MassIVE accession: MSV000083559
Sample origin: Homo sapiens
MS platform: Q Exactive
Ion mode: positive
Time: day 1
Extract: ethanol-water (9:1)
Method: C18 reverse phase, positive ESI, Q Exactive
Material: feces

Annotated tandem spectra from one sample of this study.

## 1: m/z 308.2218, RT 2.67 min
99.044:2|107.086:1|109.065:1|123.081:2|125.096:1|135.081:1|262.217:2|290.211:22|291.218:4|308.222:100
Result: Peaks explained: 290.211 C18H28NO2+, 99.044 C5H7O2+. The ion is C18H30NO3+.

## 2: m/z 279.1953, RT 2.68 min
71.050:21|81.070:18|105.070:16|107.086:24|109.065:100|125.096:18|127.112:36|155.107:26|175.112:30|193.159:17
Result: Fragments: 127.112 C8H15O+, 109.065 C7H9O+. The ion is C17H27O3+.

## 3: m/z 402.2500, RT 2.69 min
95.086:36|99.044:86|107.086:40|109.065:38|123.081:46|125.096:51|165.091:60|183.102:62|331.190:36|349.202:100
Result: Fragments: 349.202 C20H29O5+, 183.102 C10H15O3+, 99.044 C5H7O2+. The ion is C20H36NO7+.

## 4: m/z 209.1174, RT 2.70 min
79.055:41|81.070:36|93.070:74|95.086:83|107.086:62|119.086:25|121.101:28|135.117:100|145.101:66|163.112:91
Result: Level 3: related to the [M+H]+ ion of Dihydroactinidiolide, CC1(C)CCCC2(C)OC(=O)C=C12, with +CO (+27.9949 Da). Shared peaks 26, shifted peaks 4. That gives C12H16O3 ([M+H]+). The formula is firmer than the structure.

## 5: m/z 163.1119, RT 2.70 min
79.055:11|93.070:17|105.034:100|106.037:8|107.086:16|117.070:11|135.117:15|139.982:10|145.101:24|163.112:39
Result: The ion is C11H15O+.

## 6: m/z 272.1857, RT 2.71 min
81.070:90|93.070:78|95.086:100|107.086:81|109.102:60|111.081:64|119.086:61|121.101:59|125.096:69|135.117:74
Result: The ion is C14H26NO4+.

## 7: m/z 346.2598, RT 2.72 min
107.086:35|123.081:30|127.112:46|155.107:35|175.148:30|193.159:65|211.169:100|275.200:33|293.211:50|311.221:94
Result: Peaks explained: 311.221 C18H31O4+, 211.169 C13H23O2+. Likely formula C18H32O5 ([M+NH4]+, ion C18H36NO5+).

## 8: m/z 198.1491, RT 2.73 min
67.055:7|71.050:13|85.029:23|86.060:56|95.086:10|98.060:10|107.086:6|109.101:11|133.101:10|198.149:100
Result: Ion formula probably C11H20NO2+.

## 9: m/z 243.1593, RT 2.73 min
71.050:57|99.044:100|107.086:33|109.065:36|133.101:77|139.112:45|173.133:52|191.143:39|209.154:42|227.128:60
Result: Likely formula C13H22O4 ([M+H]+, ion C13H23O4+).

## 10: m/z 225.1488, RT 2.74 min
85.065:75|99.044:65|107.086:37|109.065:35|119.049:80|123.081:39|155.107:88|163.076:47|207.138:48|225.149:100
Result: The ion is C13H21O3+.

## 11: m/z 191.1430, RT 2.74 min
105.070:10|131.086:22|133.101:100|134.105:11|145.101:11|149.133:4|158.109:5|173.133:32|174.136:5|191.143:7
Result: Fragment formulas: 173.133 C13H17+, 133.101 C10H13+. The ion is C13H19O+.

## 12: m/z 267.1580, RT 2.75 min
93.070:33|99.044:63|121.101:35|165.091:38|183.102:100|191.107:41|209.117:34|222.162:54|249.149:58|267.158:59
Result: The ion is C15H23O4+.

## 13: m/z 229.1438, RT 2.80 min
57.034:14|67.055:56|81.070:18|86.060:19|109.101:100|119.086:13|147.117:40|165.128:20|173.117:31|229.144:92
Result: Assigned ions: 173.117 C9H17O3+, 165.128 C11H17O+, 147.117 C11H15+, 109.101 C8H13+, 81.070 C6H9+, 67.055 C5H7+. Likely formula C12H20O4 ([M+H]+, ion C12H21O4+).

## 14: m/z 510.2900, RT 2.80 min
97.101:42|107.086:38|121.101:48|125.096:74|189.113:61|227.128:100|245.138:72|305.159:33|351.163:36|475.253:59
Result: Likely formula C23H40O11 ([M+NH4]+, ion C23H44NO11+).

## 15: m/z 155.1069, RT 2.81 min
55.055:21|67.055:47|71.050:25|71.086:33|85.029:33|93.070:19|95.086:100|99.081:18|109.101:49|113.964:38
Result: Assigned ions: 109.101 C8H13+, 95.086 C7H11+, 85.029 C4H5O2+, 71.086 C5H11+, 71.050 C4H7O+, 67.055 C5H7+. The ion is C9H15O2+.

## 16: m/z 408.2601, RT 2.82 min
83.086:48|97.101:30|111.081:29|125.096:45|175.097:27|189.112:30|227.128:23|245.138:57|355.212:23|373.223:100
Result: Likely formula C19H34O8 ([M+NH4]+, ion C19H38NO8+).

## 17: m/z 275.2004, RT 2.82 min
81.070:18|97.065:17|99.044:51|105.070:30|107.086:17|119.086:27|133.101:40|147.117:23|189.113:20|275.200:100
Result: Fragments: 133.101 C10H13+, 119.086 C9H11+, 105.070 C8H9+, 99.044 C5H7O2+. The ion is C18H27O2+. Likely class: Fatty Acyls.

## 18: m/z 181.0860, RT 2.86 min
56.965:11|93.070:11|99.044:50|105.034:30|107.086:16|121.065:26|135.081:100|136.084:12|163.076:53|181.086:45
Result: Level 3: related to the [M+H]+ ion of Phloroglucinol, Oc1cc(O)cc(O)c1, with +C4H6 (+54.0470 Da). (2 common, 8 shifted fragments) Likely C10H12O3, observed as [M+H]+. Treat the relationship as a lead only.

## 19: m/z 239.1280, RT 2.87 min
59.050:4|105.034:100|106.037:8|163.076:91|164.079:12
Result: Likely formula C13H18O4 ([M+H]+, ion C13H19O4+).

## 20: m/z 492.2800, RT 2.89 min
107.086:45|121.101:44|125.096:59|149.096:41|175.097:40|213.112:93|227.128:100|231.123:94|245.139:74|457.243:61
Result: Assigned ions: 231.123 C11H19O5+, 227.128 C12H19O4+, 213.112 C11H17O4+. Likely formula C23H38O10 ([M+NH4]+, ion C23H42NO10+).

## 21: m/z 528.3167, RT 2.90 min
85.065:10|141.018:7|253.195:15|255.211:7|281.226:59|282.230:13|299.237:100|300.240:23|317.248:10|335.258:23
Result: Fragment formulas: 335.258 C21H35O3+, 299.237 C21H31O+, 281.226 C21H29+, 253.195 C19H25+. Likely formula C27H42O9 ([M+NH4]+, ion C27H46NO9+).

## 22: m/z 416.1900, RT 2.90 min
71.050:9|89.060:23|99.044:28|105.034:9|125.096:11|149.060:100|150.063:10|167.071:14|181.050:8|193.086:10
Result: Likely formula C19H26O9 ([M+NH4]+, ion C19H30NO9+). Likely class: Benzene and substituted derivatives.
Possible structures for C19H26O9 [M+NH4]+ (probability): 11% O=C(CCC(=O)OCCOCCOC(=O)c1ccccc1)OCCOCCO (in silico) | 89% something else

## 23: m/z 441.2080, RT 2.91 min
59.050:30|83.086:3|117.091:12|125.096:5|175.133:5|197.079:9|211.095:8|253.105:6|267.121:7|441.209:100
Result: Fragment formulas: 197.079 C8H14NaO4+, 117.091 C6H13O2+, 59.050 C3H7O+. Likely formula C20H34O9 ([M+Na]+, ion C20H34NaO9+).

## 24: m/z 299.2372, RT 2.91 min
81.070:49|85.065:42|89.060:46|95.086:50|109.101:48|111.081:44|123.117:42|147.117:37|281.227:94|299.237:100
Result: The ion is C21H31O+.
Possible structures (probability): 38% 5beta-pregnan-3,20-dione, CC(=O)C1CCC2C3CCC4CC(=O)CCC4(C)C3CCC12C as [M+H-H2O]+ | 8% CC(=O)C1=CCC2C3CC=C4CCCCC4(C)C3CCC12C as [M+H]+ | 3% C=C1CCCCC1=CC=C1CCCC2(C)C(C(C)=O)CCC12 as [M+H]+ | 51% something else

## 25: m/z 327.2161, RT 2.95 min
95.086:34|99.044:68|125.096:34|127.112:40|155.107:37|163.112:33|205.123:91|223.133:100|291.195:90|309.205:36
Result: Fragment formulas: 291.195 C18H27O3+, 223.133 C13H19O3+, 99.044 C5H7O2+. The ion is C18H31O5+.

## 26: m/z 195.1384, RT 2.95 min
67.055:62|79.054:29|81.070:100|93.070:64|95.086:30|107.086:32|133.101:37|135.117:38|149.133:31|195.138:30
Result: The ion is C12H19O2+.

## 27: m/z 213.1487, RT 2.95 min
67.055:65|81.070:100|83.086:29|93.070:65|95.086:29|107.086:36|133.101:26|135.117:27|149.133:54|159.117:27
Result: The ion is C12H21O3+.

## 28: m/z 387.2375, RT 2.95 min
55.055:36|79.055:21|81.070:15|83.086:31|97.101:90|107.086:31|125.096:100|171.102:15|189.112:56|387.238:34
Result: Fragment formulas: 189.112 C9H17O4+, 125.096 C8H13O+, 107.086 C8H11+, 97.101 C7H13+, 83.086 C6H11+, 55.055 C4H7+. The ion is C20H35O7+.

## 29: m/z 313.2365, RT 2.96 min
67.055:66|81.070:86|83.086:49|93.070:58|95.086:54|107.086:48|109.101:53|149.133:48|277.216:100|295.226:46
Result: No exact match. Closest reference: FA 18:2;O3 ([M+H-H2O]+ 311.2217), shifted by +2.0157 (+H2). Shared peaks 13, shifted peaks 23. Ion formula C18H33O4+. Suggests two more hydrogens (a reduced form). The scaffold is a hypothesis.

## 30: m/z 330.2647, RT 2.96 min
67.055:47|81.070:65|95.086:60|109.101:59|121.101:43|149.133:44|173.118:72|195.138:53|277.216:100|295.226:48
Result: Fragment formulas: 277.216 C18H29O2+, 173.118 C9H17O3+. Likely formula C18H32O4 ([M+NH4]+, ion C18H36NO4+).

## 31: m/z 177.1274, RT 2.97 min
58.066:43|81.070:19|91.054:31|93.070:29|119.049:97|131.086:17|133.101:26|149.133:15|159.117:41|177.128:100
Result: Main product ions: 159.117 C12H15+, 119.049 C8H7O+, 91.054 C7H7+. The ion is C12H17O+.

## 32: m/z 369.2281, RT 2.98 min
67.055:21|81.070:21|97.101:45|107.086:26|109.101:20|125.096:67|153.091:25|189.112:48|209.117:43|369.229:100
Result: The ion is C20H33O6+. This ion alone may not settle the call.

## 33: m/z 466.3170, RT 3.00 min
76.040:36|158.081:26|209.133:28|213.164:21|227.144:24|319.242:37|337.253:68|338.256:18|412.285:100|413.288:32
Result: Fragment formulas: 412.285 C26H38NO3+, 337.253 C24H33O+. [M+H]+, C26H43NO6, CC(CCC(=O)NCC(=O)O)C1CCC2C3C(O)CC4CC(O)CCC4(C)C3CC(O)C12C, glycocholic acid [level 2]

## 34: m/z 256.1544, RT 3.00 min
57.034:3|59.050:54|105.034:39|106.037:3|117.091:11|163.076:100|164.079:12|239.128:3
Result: Fragment formulas: 163.076 C10H11O2+, 105.034 C7H5O+, 59.050 C3H7O+. Likely formula C13H18O4 ([M+NH4]+, ion C13H22NO4+). Likely class: Benzene and substituted derivatives.
Possible structures for C13H18O4 [M+NH4]+ (probability): 13% 1-(2-hydroxypropoxy)propan-2-yl benzoate, CC(O)COCC(C)OC(=O)c1ccccc1 | 10% 1-(1-hydroxypropan-2-yloxy)propan-2-yl benzoate, CC(CO)OCC(C)OC(=O)c1ccccc1 | 4% 2-(2-hydroxypropoxy)propyl benzoate, CC(O)COC(C)COC(=O)c1ccccc1 | 3% 2-(1-hydroxypropan-2-yloxy)propyl benzoate, CC(CO)OC(C)COC(=O)c1ccccc1 | 70% something else

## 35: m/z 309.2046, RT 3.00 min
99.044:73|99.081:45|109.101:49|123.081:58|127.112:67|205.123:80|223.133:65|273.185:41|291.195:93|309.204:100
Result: Unknown.

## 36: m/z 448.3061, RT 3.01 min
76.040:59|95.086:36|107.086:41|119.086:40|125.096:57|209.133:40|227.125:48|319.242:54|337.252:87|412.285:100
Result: Fragment formulas: 412.285 C26H38NO3+, 337.252 C24H33O+, 76.040 C2H6NO2+. The ion is C26H42NO5+. Likely class: Steroids and steroid derivatives.

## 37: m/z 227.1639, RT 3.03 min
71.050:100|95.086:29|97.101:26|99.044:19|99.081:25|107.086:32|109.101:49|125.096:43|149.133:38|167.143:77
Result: Peaks explained: 167.143 C11H19O+, 71.050 C4H7O+. The ion is C13H23O3+.

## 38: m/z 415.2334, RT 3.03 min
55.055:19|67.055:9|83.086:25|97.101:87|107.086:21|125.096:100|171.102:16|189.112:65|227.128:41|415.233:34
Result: The ion is C21H35O8+.
